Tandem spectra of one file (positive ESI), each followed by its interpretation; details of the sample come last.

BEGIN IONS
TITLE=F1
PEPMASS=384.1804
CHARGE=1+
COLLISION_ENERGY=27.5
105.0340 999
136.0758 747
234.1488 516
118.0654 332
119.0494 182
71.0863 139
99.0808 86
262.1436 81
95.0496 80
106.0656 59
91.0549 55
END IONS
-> Fragment formulas: 234.1488 C14H20NO2+, 136.0758 C8H10NO+, 105.0340 C7H5O+. Ion formula probably C22H26NO5+.

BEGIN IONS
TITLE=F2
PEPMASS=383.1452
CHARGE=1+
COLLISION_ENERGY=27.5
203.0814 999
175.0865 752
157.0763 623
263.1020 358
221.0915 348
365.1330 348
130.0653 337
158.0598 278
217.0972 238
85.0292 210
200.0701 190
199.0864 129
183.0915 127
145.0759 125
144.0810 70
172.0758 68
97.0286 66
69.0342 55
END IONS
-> Assigned ions: 263.1020 C13H15N2O4+, 203.0814 C11H11N2O2+, 175.0865 C10H11N2O+, 157.0763 C10H9N2+. Likely formula C17H22N2O8 ([M+H]+, ion C17H23N2O8+).

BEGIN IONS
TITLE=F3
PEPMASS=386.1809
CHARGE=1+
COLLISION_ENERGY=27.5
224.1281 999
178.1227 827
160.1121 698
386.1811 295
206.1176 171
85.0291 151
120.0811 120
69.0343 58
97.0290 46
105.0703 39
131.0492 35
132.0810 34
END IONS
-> Peaks explained: 224.1281 C12H18NO3+, 178.1227 C11H16NO+. Likely formula C18H27NO8 ([M+H]+, ion C18H28NO8+).
Candidates for C18H27NO8 [M+H]+, with the chance of each: CC(CNC(Cc1ccccc1)C(=O)O)OC1OC(CO)C(O)C(O)C1O (in silico): 21% | other: 79%

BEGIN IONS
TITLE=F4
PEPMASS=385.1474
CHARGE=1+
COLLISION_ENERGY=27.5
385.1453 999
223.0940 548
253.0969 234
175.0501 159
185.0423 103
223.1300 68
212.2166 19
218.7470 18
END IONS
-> Peaks explained: 223.1300 C11H20NaO3+, 223.0940 C10H16NaO4+, 185.0423 C6H10NaO5+. Likely formula C16H26O9 ([M+Na]+, ion C16H26NaO9+).

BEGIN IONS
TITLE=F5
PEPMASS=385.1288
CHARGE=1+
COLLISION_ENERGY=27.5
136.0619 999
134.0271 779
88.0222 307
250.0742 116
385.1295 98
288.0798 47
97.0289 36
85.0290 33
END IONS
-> Fragments: 136.0619 C5H6N5+, 134.0271 C4H8NO2S+, 88.0222 C3H6NS+. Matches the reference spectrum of S-adenosylhomocysteine. Formula C14H20N6O5S, ion [M+H]+, structure Nc1ncnc2c1ncn2C1OC(CSCCC(N)C(=O)O)C(O)C1O. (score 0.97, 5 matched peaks).

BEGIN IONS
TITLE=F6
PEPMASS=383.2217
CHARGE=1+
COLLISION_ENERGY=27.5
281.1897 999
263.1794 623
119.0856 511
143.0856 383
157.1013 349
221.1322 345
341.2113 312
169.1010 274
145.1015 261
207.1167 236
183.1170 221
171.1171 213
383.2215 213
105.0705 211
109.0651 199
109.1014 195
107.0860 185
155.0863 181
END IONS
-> Assigned ions: 281.1897 C20H25O+, 263.1794 C20H23+, 143.0856 C11H11+, 119.0856 C9H11+. Composition C24H31O4+; not identified further.

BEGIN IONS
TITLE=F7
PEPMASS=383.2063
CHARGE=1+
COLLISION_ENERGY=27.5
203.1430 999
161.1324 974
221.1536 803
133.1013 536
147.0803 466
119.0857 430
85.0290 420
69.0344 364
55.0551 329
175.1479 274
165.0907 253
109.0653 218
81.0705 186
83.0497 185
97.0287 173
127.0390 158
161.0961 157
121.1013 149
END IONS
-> Fragment formulas: 203.1430 C14H19O+, 161.1324 C12H17+. Likely formula C20H30O7 ([M+H]+, ion C20H31O7+).
Candidates for C20H30O7 [M+H]+, with the chance of each: CC1(C)CC2C3=CC(=O)CC3(C)C(OC3OC(CO)C(O)C(O)C3O)C2C1: 26% | C=C(C)C1C=C2C(=CC(OC3OC(CO)C(O)C(O)C3O)C(O)C2C)CC1: 14% | other: 60%

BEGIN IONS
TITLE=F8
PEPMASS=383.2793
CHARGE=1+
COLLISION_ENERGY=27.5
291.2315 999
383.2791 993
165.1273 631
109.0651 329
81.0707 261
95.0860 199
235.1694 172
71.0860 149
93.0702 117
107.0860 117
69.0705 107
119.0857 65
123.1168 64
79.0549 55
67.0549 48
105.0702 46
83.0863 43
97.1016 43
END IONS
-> Fragment formulas: 291.2315 C19H31O2+, 165.1273 C11H17O+. Likely formula C22H38O5 ([M+H]+, ion C22H39O5+).

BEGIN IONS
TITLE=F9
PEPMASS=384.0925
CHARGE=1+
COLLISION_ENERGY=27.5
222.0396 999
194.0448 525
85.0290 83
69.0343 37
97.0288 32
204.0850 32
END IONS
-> Likely formula C16H17NO10 ([M+H]+, ion C16H18NO10+).

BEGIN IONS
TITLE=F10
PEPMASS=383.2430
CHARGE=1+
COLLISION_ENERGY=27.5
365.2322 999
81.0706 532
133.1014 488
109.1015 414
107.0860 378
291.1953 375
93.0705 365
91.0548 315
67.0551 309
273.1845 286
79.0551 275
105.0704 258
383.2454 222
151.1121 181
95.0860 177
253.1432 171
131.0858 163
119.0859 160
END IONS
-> Fragment formulas: 365.2322 C21H33O5+, 81.0706 C6H9+. Composition C21H35O6+; not identified further.

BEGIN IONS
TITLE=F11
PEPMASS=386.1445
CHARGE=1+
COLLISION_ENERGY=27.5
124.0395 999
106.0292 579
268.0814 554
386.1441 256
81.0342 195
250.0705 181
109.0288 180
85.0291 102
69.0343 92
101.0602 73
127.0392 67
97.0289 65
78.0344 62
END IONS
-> Peaks explained: 268.0814 C12H14NO6+, 250.0705 C12H12NO5+, 124.0395 C6H6NO2+, 109.0288 C6H5O2+, 106.0292 C6H4NO+, 81.0342 C5H5O+. Composition C17H24NO9+; not identified further.

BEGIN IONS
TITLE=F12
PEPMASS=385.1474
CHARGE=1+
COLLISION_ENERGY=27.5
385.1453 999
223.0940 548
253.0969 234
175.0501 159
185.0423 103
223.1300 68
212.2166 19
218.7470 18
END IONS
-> Main product ions: 223.1300 C11H20NaO3+, 223.0940 C10H16NaO4+, 185.0423 C6H10NaO5+. Likely formula C16H26O9 ([M+Na]+, ion C16H26NaO9+).

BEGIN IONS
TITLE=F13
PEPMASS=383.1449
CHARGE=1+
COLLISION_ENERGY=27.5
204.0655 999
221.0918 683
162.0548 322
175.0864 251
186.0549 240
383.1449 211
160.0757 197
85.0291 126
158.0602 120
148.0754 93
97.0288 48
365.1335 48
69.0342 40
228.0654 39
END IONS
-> Fragments: 221.0918 C11H13N2O3+, 204.0655 C11H10NO3+, 175.0864 C10H11N2O+, 162.0548 C9H8NO2+. Likely formula C17H22N2O8 ([M+H]+, ion C17H23N2O8+).

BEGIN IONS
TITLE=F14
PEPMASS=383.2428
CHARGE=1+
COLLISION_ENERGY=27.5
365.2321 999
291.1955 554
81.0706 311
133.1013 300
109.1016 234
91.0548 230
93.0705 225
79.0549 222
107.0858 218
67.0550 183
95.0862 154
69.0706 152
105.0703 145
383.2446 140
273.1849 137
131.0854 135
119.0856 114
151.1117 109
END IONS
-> Assigned ions: 365.2321 C21H33O5+, 291.1955 C18H27O3+, 133.1013 C10H13+, 81.0706 C6H9+. Composition C21H35O6+; not identified further.

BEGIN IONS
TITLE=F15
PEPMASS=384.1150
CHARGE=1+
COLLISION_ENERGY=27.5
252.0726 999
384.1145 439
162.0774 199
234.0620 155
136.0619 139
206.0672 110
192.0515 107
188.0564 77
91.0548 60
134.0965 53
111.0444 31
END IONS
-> Assigned ions: 206.0672 C8H8N5O2+, 192.0515 C7H6N5O2+, 162.0774 C7H8N5+, 136.0619 C5H6N5+. C14H17N5O8, seen as [M+H]+. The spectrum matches S-N6-succinyladenosine, O=C(O)CC(Nc1ncnc2c1ncn2C1OC(CO)C(O)C1O)C(=O)O (MSI level 2). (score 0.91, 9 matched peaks).

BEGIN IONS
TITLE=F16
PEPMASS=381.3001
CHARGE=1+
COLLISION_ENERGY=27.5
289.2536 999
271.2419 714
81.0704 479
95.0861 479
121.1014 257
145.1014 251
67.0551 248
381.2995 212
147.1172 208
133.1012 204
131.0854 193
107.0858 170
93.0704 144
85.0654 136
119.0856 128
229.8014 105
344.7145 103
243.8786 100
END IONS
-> Composition C23H41O4+; not identified further.

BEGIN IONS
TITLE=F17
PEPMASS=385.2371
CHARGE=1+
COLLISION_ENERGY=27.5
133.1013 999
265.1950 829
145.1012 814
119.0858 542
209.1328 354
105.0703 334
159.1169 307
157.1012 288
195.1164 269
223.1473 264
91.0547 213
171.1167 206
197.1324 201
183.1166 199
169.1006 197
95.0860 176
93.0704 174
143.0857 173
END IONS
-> Assigned ions: 265.1950 C20H25+, 145.1012 C11H13+, 133.1013 C10H13+, 119.0858 C9H11+. Composition C24H33O4+; not identified further.

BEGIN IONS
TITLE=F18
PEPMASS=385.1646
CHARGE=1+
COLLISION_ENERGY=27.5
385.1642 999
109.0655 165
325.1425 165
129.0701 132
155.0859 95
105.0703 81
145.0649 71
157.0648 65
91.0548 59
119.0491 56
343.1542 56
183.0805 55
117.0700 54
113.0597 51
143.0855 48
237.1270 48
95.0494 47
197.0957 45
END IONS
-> Main product ions: 155.0859 C12H11+, 129.0701 C10H9+, 109.0655 C7H9O+, 105.0703 C8H9+. Composition C22H25O6+; not identified further.

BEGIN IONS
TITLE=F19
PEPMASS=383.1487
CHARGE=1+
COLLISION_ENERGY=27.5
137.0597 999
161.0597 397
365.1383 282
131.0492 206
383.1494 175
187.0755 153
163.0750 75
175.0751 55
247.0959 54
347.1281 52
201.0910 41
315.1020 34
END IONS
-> Fragment formulas: 365.1383 C22H21O5+, 161.0597 C10H9O2+, 137.0597 C8H9O2+, 131.0492 C9H7O+. Composition C22H23O6+; not identified further.

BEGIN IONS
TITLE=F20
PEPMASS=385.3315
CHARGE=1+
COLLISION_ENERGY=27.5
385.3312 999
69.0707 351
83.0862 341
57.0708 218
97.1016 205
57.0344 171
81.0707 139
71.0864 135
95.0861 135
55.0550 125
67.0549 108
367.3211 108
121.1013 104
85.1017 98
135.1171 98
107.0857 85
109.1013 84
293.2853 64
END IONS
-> Peaks explained: 83.0862 C6H11+, 69.0707 C5H9+. Likely formula C23H44O4 ([M+H]+, ion C23H45O4+).

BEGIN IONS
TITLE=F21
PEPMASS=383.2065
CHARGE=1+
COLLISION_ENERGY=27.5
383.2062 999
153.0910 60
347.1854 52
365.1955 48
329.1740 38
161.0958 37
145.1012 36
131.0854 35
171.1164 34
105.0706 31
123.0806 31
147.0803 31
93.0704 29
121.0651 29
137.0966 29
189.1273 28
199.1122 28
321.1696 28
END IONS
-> Assigned ions: 365.1955 C20H29O6+, 347.1854 C20H27O5+, 153.0910 C9H13O2+. Composition C20H31O7+; not identified further.

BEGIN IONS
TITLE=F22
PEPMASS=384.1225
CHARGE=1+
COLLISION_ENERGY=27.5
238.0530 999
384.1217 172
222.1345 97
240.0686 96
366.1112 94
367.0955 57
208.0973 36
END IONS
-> Main product ions: 367.0955 C16H19N2O6S+, 366.1112 C16H20N3O5S+, 240.0686 C11H14NO3S+, 238.0530 C11H12NO3S+. Composition C16H22N3O6S+; not identified further.

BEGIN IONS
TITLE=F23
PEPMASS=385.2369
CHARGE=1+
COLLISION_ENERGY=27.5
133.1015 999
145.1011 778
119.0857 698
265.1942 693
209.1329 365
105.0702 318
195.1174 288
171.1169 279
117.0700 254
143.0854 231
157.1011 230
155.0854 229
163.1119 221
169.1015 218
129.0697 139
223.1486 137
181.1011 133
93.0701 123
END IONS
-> Assigned ions: 209.1329 C16H17+, 195.1174 C15H15+, 145.1011 C11H13+, 133.1015 C10H13+, 119.0857 C9H11+, 105.0702 C8H9+. Composition C24H33O4+; not identified further.

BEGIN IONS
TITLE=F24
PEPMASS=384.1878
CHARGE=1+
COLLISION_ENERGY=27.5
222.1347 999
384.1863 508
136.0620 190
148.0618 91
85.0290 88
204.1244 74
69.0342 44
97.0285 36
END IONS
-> Main product ions: 148.0618 C6H6N5+, 136.0620 C5H6N5+, 85.0290 C4H5O2+. Likely formula C16H25N5O6 ([M+H]+, ion C16H26N5O6+).
Candidates for C16H25N5O6 [M+H]+, with the chance of each: Dihydrozeatin O-Glucoside, CC(CCNc1ncnc2[nH]cnc12)COC1OC(CO)C(O)C(O)C1O: 22% | Dihydrozeatin-9-glucoside, CC(CO)CCNc1ncnc2c1ncn2C1OC(CO)C(O)C(O)C1O: 20% | dihydrozeatin-7-N-glucose, CC(CO)CCNc1ncnc2ncn(C3OC(CO)C(O)C(O)C3O)c12: 19% | other: 39%

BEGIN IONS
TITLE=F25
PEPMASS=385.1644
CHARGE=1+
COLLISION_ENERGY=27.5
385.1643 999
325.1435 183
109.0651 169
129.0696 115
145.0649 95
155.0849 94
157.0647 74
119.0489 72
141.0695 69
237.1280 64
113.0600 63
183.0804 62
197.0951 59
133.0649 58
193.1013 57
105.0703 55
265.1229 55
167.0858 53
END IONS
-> Assigned ions: 325.1435 C20H21O4+, 145.0649 C10H9O+, 129.0696 C10H9+, 109.0651 C7H9O+. Composition C22H25O6+; not identified further.

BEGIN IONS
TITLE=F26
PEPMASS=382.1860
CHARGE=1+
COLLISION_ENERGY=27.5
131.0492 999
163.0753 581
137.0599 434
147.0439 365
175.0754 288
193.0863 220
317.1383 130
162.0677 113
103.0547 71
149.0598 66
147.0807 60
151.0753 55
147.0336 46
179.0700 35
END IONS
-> Composition C19H28NO7+; not identified further.

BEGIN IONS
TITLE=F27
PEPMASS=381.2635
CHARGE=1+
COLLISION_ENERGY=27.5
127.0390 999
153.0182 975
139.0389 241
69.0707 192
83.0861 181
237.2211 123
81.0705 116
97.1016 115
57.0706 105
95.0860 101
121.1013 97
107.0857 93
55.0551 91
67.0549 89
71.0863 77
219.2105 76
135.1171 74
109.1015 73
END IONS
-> Main product ions: 153.0182 C7H5O4+, 139.0389 C7H7O3+, 127.0390 C6H7O3+. Composition C22H37O5+; not identified further. Likely class: Fatty Acyls.

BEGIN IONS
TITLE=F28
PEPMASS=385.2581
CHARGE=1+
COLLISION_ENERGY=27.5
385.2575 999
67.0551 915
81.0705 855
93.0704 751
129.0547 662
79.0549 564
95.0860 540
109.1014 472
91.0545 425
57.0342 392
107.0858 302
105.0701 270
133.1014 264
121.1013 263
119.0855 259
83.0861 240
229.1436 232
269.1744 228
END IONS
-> Fragment formulas: 129.0547 C6H9O3+, 95.0860 C7H11+, 93.0704 C7H9+, 81.0705 C6H9+, 79.0549 C6H7+, 67.0551 C5H7+. Composition C21H37O6+; not identified further.

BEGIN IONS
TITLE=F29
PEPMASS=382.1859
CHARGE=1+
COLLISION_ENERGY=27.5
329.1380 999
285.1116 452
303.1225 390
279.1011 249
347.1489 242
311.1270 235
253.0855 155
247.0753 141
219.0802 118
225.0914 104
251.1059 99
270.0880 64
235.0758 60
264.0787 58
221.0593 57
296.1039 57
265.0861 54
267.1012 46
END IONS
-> Main product ions: 347.1489 C19H23O6+, 329.1380 C19H21O5+, 303.1225 C17H19O5+, 285.1116 C17H17O4+, 279.1011 C18H15O3+, 253.0855 C16H13O3+. Likely formula C19H24O7 ([M+NH4]+, ion C19H28NO7+).

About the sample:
Source given for the study: Taxus wallichiana var. chinensis
Acquired on: Q Exactive
Dataset: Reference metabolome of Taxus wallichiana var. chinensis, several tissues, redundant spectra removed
